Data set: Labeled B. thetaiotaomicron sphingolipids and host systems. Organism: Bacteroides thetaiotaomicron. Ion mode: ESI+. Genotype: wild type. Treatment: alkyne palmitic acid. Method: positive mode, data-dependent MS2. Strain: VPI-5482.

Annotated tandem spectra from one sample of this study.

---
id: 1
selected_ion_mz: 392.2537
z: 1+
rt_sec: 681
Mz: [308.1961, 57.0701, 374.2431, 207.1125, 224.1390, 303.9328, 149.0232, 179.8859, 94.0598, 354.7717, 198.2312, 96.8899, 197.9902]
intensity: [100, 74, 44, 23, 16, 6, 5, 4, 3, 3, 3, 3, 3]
annotation: ["C16H26N3O3+ (loss of C5H8O)", "C4H9+", "C21H32N3O3+ (loss of H2O)", "C11H15N2O2+ (loss of C10H19NO2)", "C11H18N3O2+ (loss of C10H16O2)", null, "C8H5O3+", null, null, null, null, null, null]
Annotation: Likely formula C21H33N3O4 ([M+H]+, ion C21H34N3O4+).
Candidates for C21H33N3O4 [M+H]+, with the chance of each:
19% CC(C)(C)C(=O)Nc1cc(NC(=O)C(C)(C)C)c(O)c(NC(=O)C(C)(C)C)c1 (in silico)
81% other

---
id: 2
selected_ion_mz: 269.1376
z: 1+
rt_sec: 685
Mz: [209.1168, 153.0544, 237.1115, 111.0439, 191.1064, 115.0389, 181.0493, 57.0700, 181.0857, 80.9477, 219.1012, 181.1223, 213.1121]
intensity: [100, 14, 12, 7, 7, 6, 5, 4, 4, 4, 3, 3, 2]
annotation: ["C12H17O3+ (loss of C2H4O2)", "C8H9O3+ (loss of C6H12O2)", "C13H17O4+ (loss of CH4O)", "C6H7O2+ (loss of C8H14O3)", "C12H15O2+ (loss of C2H6O3)", "C5H7O3+ (loss of C9H14O2)", "C9H9O4+ (loss of C5H12O)", "C4H9+", null, null, null, null, null]
Annotation: Likely formula C14H20O5 ([M+H]+, ion C14H21O5+).
Candidates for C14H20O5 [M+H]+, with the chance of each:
18% methyl 5-(4,4-dimethyl-2,6-dioxocyclohexyl)-5-oxopentanoate, COC(=O)CCCC(=O)C1C(=O)CC(C)(C)CC1=O
12% COC(=O)CC1CCOC(=O)C12CC(C)(C)CC2=O
4% COC(=O)CCC(O)=C1C(=O)CC(C)(C)C(C)C1=O (in silico)
66% other

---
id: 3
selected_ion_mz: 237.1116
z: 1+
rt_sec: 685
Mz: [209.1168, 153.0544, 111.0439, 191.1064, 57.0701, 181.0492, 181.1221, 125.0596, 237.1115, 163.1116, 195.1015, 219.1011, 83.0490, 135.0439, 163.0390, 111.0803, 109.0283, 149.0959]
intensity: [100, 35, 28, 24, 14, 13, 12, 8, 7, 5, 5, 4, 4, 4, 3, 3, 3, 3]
annotation: ["C12H17O3+ (loss of CO)", "C8H9O3+ (loss of C5H8O)", "C6H7O2+ (loss of C7H10O2)", "C12H15O2+ (loss of CH2O2)", "C4H9+ (loss of C9H8O4)", "C9H9O4+ (loss of C4H8)", "C11H17O2+ (loss of C2O2)", "C7H9O2+ (loss of C6H8O2)", "C13H17O4+ precursor", "C11H15O+ (loss of C2H2O3)", "C11H15O3+ (loss of C2H2O)", "C13H15O3+ (loss of H2O)", "C5H7O+ (loss of C8H10O3)", "C8H7O2+ (loss of C5H10O2)", null, null, null, null]
Annotation: The ion is C13H17O4+.

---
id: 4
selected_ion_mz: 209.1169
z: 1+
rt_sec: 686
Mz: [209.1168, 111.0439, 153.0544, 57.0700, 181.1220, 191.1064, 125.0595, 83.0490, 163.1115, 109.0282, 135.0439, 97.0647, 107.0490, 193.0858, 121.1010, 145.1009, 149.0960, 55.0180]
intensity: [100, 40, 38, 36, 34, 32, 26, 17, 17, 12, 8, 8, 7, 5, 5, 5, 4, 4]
annotation: ["C12H17O3+ precursor", "C6H7O2+ (loss of C6H10O)", "C8H9O3+ (loss of C4H8)", "C4H9+ (loss of C8H8O3)", "C11H17O2+ (loss of CO)", "C12H15O2+ (loss of H2O)", "C7H9O2+ (loss of C5H8O)", "C5H7O+ (loss of C7H10O2)", "C11H15O+ (loss of CH2O2)", "C6H5O2+ (loss of C6H12O)", "C8H7O2+ (loss of C4H10O)", "C6H9O+ (loss of C6H8O2)", "C7H7O+ (loss of C5H10O2)", "C11H13O3+ (loss of CH4)", "C9H13+ (loss of C3H4O3)", "C11H13+ (loss of CH2O2 + H2O)", "C10H13O+ (loss of C2H4O2)", "C3H3O+ (loss of C9H14O2)"]
Annotation: The ion is C12H17O3+. Co-elutes with 2, which gives this ion as a fragment: possibly formed in the source.

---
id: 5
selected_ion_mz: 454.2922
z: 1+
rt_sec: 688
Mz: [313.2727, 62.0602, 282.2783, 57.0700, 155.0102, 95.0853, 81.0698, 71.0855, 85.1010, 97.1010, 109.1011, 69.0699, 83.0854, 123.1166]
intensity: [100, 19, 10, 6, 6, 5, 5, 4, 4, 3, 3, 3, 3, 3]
annotation: ["C19H37O3+ (loss of C2H8NO4P)", "C2H8NO+", "C18H36NO+ (loss of C3H9O6P)", "C4H9+", "C3H8O5P+", "C7H11+", "C6H9+", "C5H11+", null, null, null, null, null, null]
Annotation: LPE 16:0, C21H44NO7P, [M+H]+; lysophosphatidylethanolamine by its class-specific fragments.

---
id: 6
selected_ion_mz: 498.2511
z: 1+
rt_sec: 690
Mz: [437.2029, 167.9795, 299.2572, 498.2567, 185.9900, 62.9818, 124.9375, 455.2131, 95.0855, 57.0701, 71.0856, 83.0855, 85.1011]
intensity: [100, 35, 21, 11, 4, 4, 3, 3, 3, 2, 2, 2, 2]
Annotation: No confident match or formula.

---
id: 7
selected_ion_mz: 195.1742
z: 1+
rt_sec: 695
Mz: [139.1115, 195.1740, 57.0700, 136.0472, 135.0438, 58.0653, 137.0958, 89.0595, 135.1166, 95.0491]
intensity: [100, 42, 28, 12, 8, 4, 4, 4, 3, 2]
annotation: ["C9H15O+ (loss of C4H8)", "C13H23O+ precursor", "C4H9+ (loss of C9H14O)", null, null, null, null, null, null, null]
Annotation: The ion is C13H23O+.

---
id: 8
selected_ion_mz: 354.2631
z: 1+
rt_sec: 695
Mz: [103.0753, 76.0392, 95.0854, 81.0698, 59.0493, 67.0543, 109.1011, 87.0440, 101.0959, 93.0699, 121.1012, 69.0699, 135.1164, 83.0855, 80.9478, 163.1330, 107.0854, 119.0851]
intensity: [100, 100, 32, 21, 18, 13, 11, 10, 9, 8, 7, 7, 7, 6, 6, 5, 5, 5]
annotation: ["C5H11O2+", "C2H6NO2+", "C7H11+", "C6H9+", "C3H7O+", "C5H7+", "C8H13+", "C4H7O2+", "C6H13O+", "C7H9+", "C9H13+", "C5H9+", "C10H15+", "C6H11+", null, "C8H19O3+ (loss of C12H17NO)", "C8H11+", "C9H11+"]
Annotation: The ion is C20H36NO4+.
